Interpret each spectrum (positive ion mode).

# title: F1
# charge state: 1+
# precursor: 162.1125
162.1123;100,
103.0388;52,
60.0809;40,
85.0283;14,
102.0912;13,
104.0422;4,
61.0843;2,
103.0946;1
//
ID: The ion is C7H16NO3+. tR 600 s.
Assigned peaks: m/z 60.0809 C3H10N+ | m/z 85.0283 C4H5O2+ loss of C3H11NO | m/z 102.0912 C5H12NO+ loss of C2H4O2 | m/z 103.0388 C4H7O3+ loss of C3H9N | m/z 162.1123 C7H16NO3+ (precursor)

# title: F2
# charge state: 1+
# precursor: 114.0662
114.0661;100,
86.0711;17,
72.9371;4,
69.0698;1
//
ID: C4H8N3O+; most likely C4H7N3O as [M+H]+. No structure assigned. tR 600 s.
Assigned peaks: m/z 86.0711 C3H8N3+ loss of CO | m/z 114.0661 C4H8N3O+ (precursor)
Ranked candidates for C4H7N3O [M+H]+: Creatinine, CN1CC(=O)NC1=N: 0.11 | none of these: 0.89

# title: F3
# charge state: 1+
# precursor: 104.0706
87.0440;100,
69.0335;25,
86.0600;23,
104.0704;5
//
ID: gamma-Aminobutyric acid, C4H9NO2, [M+H]+, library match (level 2). SMILES C(N)CCC(=O)O Alternative with the same formula: 3-aminoisobutanoic acid (CC(CN)C(=O)O). tR 604 s.
Assigned peaks: m/z 69.0335 C4H5O+ loss of H2O + NH3 | m/z 86.0600 C4H8NO+ loss of H2O | m/z 87.0440 C4H7O2+ loss of NH3 | m/z 104.0704 C4H10NO2+ (precursor)

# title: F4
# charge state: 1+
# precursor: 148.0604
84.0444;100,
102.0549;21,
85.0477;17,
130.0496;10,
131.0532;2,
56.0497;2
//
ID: Level 2: glutamic acid | C5H9NO4 | [M+H]+ | NC(CCC(=O)O)C(=O)O No standard was run, so an isomer is possible. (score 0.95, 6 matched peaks). tR 604 s.
Assigned peaks: m/z 56.0497 C3H6N+ loss of C2H4O4 | m/z 84.0444 C4H6NO+ loss of CH2O2 + H2O | m/z 102.0549 C4H8NO2+ loss of CH2O2 | m/z 130.0496 C5H8NO3+ loss of H2O

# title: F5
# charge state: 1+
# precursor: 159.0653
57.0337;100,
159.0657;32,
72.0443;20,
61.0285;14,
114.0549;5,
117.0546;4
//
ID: The ion is C7H11O4+. tR 604 s.
Assigned peaks: m/z 57.0337 C3H5O+ | m/z 61.0285 C2H5O2+ loss of C5H6O2 | m/z 159.0657 C7H11O4+ (precursor)
Ranked candidates: Glyceryl diacetate, CC(=O)OCC(CO)OC(C)=O as [M+H-H2O]+: 0.30 | (3-acetyloxy-2-hydroxypropyl) acetate, CC(=O)OCC(O)COC(C)=O as [M+H-H2O]+: 0.19 | 2-acetyloxyprop-1-enyl acetate, CC(=O)OC=C(C)OC(C)=O as [M+H]+: 0.05 | none of these: 0.46

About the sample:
Source: Mus musculus
Preparation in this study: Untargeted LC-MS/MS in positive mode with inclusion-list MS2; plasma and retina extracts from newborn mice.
Method: positive mode LC-MS/MS
Material: retina
Study: MetaboLights MTBLS856 - GNPS Serine and 1-carbon metabolism are required for HIF-mediated protection against retinopathy of prematurity.
Tags: GNPS Metabolomics MetaboLights
